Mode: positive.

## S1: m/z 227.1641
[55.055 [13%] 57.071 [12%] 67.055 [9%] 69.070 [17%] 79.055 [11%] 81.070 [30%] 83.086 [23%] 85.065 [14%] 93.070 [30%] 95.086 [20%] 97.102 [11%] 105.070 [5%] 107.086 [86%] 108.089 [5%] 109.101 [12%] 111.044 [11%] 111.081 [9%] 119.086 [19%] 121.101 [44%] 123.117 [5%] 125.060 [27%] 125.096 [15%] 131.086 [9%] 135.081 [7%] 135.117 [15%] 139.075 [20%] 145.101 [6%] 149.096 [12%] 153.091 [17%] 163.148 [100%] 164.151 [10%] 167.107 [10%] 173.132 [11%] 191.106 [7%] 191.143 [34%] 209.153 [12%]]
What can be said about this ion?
[M+H]+ of C13H22O3. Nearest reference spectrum 2-(7-hydroxy-6-methyloctyl)-2H-furan-5-one, CC(O)C(C)CCCCCC1C=CC(=O)O1; the fit is partial, so an isomer is as likely. Compound class: Lipids and lipid-like molecules / Fatty Acyls. RT = 108 s.
Peak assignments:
- 55.055 = C4H7+
- 67.055 = C5H7+
- 69.070 = C5H9+
- 79.055 = C6H7+
- 81.070 = C6H9+
- 83.086 = C6H11+
- 93.070 = C7H9+
- 95.086 = C7H11+
- 97.102 = C7H13+
- 107.086 = C8H11+
- 109.101 = C8H13+
- 119.086 = C9H11+
- 123.117 = C9H15+
- 125.060 = C7H9O2+
- 131.086 = C10H11+
- 135.117 = C10H15+
- 139.075 = C8H11O2+
- 149.096 = C10H13O+
- 153.091 = C9H13O2+
- 163.148 = C12H19+
- 173.132 = C13H17+
- 191.143 = C13H19O+
- 209.153 = C13H21O2+

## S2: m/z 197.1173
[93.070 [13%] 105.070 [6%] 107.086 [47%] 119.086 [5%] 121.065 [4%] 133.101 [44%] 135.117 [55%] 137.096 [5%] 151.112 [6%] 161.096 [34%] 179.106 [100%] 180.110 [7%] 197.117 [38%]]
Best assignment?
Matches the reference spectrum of Loliolide. Formula C11H16O3, ion [M+H]+, structure CC1(C)CC(O)CC2(C)OC(=O)C=C12. No standard was run, so an isomer is possible. Class: Organoheterocyclic compounds / Benzofurans. RT = 123 s.
Peak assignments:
- 93.070 = C7H9+
- 105.070 = C8H9+
- 107.086 = C8H11+
- 119.086 = C9H11+
- 121.065 = C8H9O+
- 135.117 = C10H15+
- 137.096 = C9H13O+
- 151.112 = C10H15O+
- 161.096 = C11H13O+
- 179.106 = C11H15O2+
- 197.117 = precursor

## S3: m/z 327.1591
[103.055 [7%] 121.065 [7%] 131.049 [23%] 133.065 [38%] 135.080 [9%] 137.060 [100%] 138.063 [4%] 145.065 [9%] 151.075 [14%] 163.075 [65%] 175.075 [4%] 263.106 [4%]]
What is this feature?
[M+H-2H2O]+, C20H26O6, COc1cc(CC(CO)C(CO)Cc2ccc(O)c(OC)c2)ccc1O, Secoisolariciresinol [level 2] Regioisomers cannot be ruled out by MS2. Belongs to Dibenzylbutane lignans. RT = 126 s.
Peak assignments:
- 103.055 = C8H7+
- 121.065 = C8H9O+
- 131.049 = C9H7O+
- 133.065 = C9H9O+
- 135.080 = C9H11O+
- 137.060 = C8H9O2+
- 145.065 = C10H9O+
- 151.075 = C9H11O2+
- 163.075 = C10H11O2+
- 175.075 = C11H11O2+

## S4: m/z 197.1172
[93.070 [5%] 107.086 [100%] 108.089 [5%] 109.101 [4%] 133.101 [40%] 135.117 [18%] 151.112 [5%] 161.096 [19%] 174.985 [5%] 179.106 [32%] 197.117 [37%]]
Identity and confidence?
[M+H]+ of Loliolide (C11H16O3); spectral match. CC1(C)CC(O)CC2(C)OC(=O)C=C12. Belongs to Organoheterocyclic compounds > Benzofurans. RT = 129 s.
Peak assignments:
- 93.070 = C7H9+
- 107.086 = C8H11+
- 109.101 = C8H13+
- 135.117 = C10H15+
- 151.112 = C10H15O+
- 161.096 = C11H13O+
- 179.106 = C11H15O2+
- 197.117 = precursor

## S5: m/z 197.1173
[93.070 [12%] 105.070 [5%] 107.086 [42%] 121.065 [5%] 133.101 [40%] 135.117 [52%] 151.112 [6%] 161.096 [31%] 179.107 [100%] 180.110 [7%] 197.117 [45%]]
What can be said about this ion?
C11H16O3, seen as [M+H]+. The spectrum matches Loliolide, CC1(C)CC(O)CC2(C)OC(=O)C=C12 (MSI level 2). A positional isomer or stereoisomer could give the same spectrum. Compound class: Benzofurans. RT = 134 s.
Peak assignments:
- 93.070 = C7H9+
- 105.070 = C8H9+
- 107.086 = C8H11+
- 121.065 = C8H9O+
- 135.117 = C10H15+
- 151.112 = C10H15O+
- 161.096 = C11H13O+
- 179.107 = C11H15O2+
- 197.117 = precursor

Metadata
Organism or sample type: Euphorbiaceae
Acquired on: Q-Exactive Plus
Preparation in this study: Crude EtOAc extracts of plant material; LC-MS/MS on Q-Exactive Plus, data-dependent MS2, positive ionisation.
Material: plant crude extract
Extract: ethyl acetate
Setting: New Caledonia
Method: Q-Exactive Plus, ddMS2, positive mode
Project: New Caledonian Euphorbiaceae part2
